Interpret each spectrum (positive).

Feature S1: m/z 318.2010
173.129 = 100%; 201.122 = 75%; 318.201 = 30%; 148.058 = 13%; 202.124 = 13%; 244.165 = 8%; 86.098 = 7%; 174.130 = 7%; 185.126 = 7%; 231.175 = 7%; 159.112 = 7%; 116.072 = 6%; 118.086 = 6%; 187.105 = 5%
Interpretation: Ion C14H28N3O5+, likely [M+H]+ of C14H27N3O5; structure open. Likely class: Carboxylic acids and derivatives. Confidence 0.94. RT = 128 s.
Peak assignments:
- 116.072 = C5H10NO2+
- 118.086 = C5H12NO2+
- 159.112 = C7H15N2O2+
- 173.129 = C8H17N2O2+
- 185.126 = C9H17N2O2+
- 187.105 = C8H15N2O3+
- 201.122 = C9H17N2O3+
- 244.165 = C11H22N3O3+
- 318.201 = C14H28N3O5+ precursor
Possible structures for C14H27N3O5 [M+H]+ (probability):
- 0.19 Ser-Leu-Val, CC(C)CC(NC(=O)C(N)CO)C(=O)NC(C(=O)O)C(C)C
- 0.11 Ser-Ile-Val, CCC(C)C(NC(=O)C(N)CO)C(=O)NC(C(=O)O)C(C)C
- 0.70 none of these

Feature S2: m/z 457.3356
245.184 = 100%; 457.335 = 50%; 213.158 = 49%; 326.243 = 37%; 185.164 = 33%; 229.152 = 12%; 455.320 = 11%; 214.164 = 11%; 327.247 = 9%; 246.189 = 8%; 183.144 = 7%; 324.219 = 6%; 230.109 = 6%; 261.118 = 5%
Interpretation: Ion C23H45N4O5+, likely [M+H]+ of C23H44N4O5; structure open. Confidence 0.93. RT = 190 s.
Peak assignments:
- 185.164 = C10H21N2O+
- 213.158 = C11H21N2O2+
- 229.152 = C11H21N2O3+
- 245.184 = C12H25N2O3+
- 261.118 = C9H17N4O5+
- 326.243 = C17H32N3O3+
- 457.335 = C23H45N4O5+ precursor

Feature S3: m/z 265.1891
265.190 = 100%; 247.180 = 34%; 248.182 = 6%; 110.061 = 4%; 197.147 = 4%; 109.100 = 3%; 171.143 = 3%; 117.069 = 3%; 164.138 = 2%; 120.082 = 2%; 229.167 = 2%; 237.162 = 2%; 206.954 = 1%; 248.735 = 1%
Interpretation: The ion is C15H25N2O2+. Confidence 0.94. RT = 261 s.
Peak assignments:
- 109.100 = C8H13+
- 110.061 = C6H8NO+
- 117.069 = C9H9+
- 120.082 = C8H10N+
- 229.167 = C15H21N2+
- 247.180 = C15H23N2O+
- 265.190 = C15H25N2O2+ precursor
Possible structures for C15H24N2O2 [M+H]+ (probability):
- 0.17 Oxymatrine, O=C1CCCC2C3CCC[N+]4([O-])CCCC(CN12)C34
- 0.83 none of these

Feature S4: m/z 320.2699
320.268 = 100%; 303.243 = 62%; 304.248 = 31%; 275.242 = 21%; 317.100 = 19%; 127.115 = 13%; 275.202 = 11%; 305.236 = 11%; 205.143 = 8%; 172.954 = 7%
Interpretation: Ion C19H34N3O+, likely [M+H]+ of C19H33N3O; structure open. Confidence 0.92. RT = 314 s.
Peak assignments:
- 303.243 = C19H31N2O+
- 320.268 = C19H34N3O+ precursor
Possible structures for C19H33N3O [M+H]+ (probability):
- 0.23 CC(C)CC(CCN(C(C)C)C(C)C)(C(N)=O)c1ccccn1
- 0.06 3-tetradecylpyrazine-2-carboxamide, CCCCCCCCCCCCCCc1nccnc1C(N)=O
- 0.71 none of these

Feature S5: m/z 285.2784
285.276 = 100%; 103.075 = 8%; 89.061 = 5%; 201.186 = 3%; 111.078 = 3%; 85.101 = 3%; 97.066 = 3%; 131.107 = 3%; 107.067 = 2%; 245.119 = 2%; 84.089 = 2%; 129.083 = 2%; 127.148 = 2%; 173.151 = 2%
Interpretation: The ion is C18H37O2+. Confidence 0.98. RT = 492 s.
Peak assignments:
- 85.101 = C6H13+
- 97.066 = C6H9O+
- 103.075 = C5H11O2+
- 111.078 = C7H11O+
- 127.148 = C9H19+
- 131.107 = C7H15O2+
- 201.186 = C12H25O2+
- 285.276 = C18H37O2+ precursor
Possible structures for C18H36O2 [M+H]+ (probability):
- 0.10 stearic acid, CCCCCCCCCCCCCCCCCC(=O)O
- 0.05 ethyl hexadecanoate, CCCCCCCCCCCCCCCC(=O)OCC
- 0.85 none of these

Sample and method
Sample origin: Staphylococcus succinus
Mass spectrometer: maXis
This injection: extract: methanol; medium: Tryptic Soy Broth; setting: healthy human skin isolate; material: bacterial culture supernatant extract
Title: Staphylococcus healthy skin isolates
